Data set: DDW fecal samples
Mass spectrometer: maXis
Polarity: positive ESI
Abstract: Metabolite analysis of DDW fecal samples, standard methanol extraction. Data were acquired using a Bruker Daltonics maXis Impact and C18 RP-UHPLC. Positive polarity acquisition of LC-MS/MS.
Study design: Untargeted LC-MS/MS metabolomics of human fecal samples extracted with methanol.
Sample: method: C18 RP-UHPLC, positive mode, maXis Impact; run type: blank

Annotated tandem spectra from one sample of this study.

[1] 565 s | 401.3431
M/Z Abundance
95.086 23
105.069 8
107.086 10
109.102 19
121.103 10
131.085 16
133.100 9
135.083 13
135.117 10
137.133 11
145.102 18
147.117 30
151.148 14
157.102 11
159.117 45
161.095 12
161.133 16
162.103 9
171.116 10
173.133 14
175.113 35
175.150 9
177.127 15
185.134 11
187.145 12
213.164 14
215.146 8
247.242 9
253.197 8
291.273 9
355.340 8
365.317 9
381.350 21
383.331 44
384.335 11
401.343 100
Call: C27H45O2+; most likely C27H44O2 as [M+H]+. No structure assigned.
Annotated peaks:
  95.086 C7H11+
  105.069 C8H9+
  107.086 C8H11+
  109.102 C8H13+
  131.085 C10H11+
  133.100 C10H13+
  135.117 C10H15+
  137.133 C10H17+
  145.102 C11H13+
  147.117 C11H15+
  151.148 C11H19+
  157.102 C12H13+
  159.117 C12H15+
  161.133 C12H17+
  162.103 C11H14O+•
  171.116 C13H15+
  173.133 C13H17+
  177.127 C12H17O+
  213.164 C16H21+ (loss of C11H24O2)
  247.242 C18H31+ (loss of C9H14O2)
  383.331 C27H43O+ (loss of H2O)
  401.343 precursor

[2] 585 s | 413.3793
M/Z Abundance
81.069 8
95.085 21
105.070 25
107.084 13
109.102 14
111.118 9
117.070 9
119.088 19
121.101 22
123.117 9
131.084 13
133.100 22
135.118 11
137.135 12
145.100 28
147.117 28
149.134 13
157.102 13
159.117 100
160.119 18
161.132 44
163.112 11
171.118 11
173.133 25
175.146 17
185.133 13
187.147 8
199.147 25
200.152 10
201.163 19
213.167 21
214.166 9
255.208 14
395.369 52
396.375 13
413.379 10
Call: The ion is C29H49O+. Class: Steroids and steroid derivatives.
Annotated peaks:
  81.069 C6H9+
  95.085 C7H11+
  105.070 C8H9+
  109.102 C8H13+
  111.118 C8H15+
  117.070 C9H9+
  121.101 C9H13+
  123.117 C9H15+
  133.100 C10H13+
  135.118 C10H15+
  145.100 C11H13+
  147.117 C11H15+
  157.102 C12H13+
  159.117 C12H15+
  161.132 C12H17+
  163.112 C11H15O+
  171.118 C13H15+
  173.133 C13H17+
  185.133 C14H17+
  199.147 C15H19+
  201.163 C15H21+
  395.369 C29H47+ (loss of H2O)
  413.379 precursor

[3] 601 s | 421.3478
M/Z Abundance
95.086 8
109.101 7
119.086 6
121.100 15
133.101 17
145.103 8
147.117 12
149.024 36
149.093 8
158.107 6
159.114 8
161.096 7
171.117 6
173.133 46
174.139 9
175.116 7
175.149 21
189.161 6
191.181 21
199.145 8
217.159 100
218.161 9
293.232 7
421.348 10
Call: The ion is C30H45O+.
Annotated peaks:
  95.086 C7H11+
  109.101 C8H13+
  119.086 C9H11+
  121.100 C9H13+
  133.101 C10H13+
  147.117 C11H15+
  161.096 C11H13O+
  171.117 C13H15+
  173.133 C13H17+
  175.149 C13H19+
  191.181 C14H23+
  217.159 C15H21O+
  421.348 precursor
